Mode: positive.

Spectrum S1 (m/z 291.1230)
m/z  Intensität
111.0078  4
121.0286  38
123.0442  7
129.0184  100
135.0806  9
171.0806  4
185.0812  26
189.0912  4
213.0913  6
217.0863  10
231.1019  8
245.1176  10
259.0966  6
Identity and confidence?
Ion formula C16H19O5+; adduct and structure open. Elutes at 7.0 min.
Peak formulas, by exact mass: 111.0078 = C5H3O3+ (loss of C11H16O2) | 121.0286 = C7H5O2+ (loss of C9H14O3) | 123.0442 = C7H7O2+ (loss of C9H12O3) | 129.0184 = C5H5O4+ (loss of C11H14O) | 135.0806 = C9H11O+ (loss of C7H8O4) | 171.0806 = C12H11O+ (loss of C4H8O4) | 185.0812 = C9H13O4+ (loss of C7H6O) | 189.0912 = C12H13O2+ (loss of C4H6O3) | 213.0913 = C14H13O2+ (loss of C2H6O3) | 217.0863 = C13H13O3+ (loss of C3H6O2) | 231.1019 = C14H15O3+ (loss of C2H4O2) | 245.1176 = C15H17O3+ (loss of CH2O2) | 259.0966 = C15H15O4+ (loss of CH4O)

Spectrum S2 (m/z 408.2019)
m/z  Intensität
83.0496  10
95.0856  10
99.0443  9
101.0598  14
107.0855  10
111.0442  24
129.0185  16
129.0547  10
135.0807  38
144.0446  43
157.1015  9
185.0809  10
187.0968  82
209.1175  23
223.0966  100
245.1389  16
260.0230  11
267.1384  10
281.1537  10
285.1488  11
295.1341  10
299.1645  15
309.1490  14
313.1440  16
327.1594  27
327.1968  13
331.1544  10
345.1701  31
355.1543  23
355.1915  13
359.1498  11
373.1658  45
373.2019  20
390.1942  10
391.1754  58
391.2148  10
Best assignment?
Ion formula C21H30NO7+; adduct and structure open. Elutes at 6.9 min.
Peak formulas, by exact mass: 83.0496 = C5H7O+ | 95.0856 = C7H11+ | 99.0443 = C5H7O2+ | 101.0598 = C5H9O2+ | 107.0855 = C8H11+ | 111.0442 = C6H7O2+ | 129.0185 = C5H5O4+ | 129.0547 = C6H9O3+ | 135.0807 = C9H11O+ | 157.1015 = C12H13+ | 185.0809 = C9H13O4+ | 187.0968 = C9H15O4+ | 209.1175 = C12H17O3+ (loss of C9H13NO4) | 223.0966 = C12H15O4+ (loss of C9H15NO3) | 245.1389 = C12H21O5+ (loss of C9H9NO2) | 267.1384 = C18H19O2+ (loss of C3H11NO5) | 281.1537 = C19H21O2+ (loss of C2H9NO5) | 285.1488 = C18H21O3+ (loss of C3H9NO4) | 295.1341 = C19H19O3+ (loss of C2H11NO4) | 299.1645 = C19H23O3+ (loss of C2H7NO4) | 309.1490 = C20H21O3+ (loss of CH9NO4) | 313.1440 = C19H21O4+ (loss of C2H9NO3) | 327.1594 = C20H23O4+ (loss of CH7NO3) | 331.1544 = C19H23O5+ (loss of C2H7NO2) | 345.1701 = C20H25O5+ (loss of CH5NO2) | 355.1543 = C21H23O5+ (loss of 2 H2O + NH3) | 359.1498 = C20H23O6+ (loss of CH7NO) | 373.1658 = C21H25O6+ (loss of H2O + NH3) | 391.1754 = C21H27O7+ (loss of NH3)

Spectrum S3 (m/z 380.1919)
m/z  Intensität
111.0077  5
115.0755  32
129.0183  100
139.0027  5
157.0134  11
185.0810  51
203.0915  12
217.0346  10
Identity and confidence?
C16H30NO9+; most likely C16H26O9 as [M+NH4]+. No structure assigned. Class: Carboxylic acids and derivatives. Elutes at 7.0 min.
Peak formulas, by exact mass: 111.0077 = C5H3O3+ | 115.0755 = C6H11O2+ | 129.0183 = C5H5O4+ | 157.0134 = C6H5O5+ | 185.0810 = C9H13O4+ (loss of C7H17NO5) | 203.0915 = C9H15O5+ (loss of C7H15NO4)

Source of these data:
Source given for the study: environmental samples
Instrument: Q Exactive
Study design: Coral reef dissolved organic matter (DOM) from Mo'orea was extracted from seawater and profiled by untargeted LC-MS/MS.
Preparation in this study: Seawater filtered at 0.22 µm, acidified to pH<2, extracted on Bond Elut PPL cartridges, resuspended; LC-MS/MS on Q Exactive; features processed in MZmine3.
Setting: coral reef, Mo'orea
Method: Q Exactive LC-MS/MS, PPL extract
Material: seawater DOM (PPL extract)
Data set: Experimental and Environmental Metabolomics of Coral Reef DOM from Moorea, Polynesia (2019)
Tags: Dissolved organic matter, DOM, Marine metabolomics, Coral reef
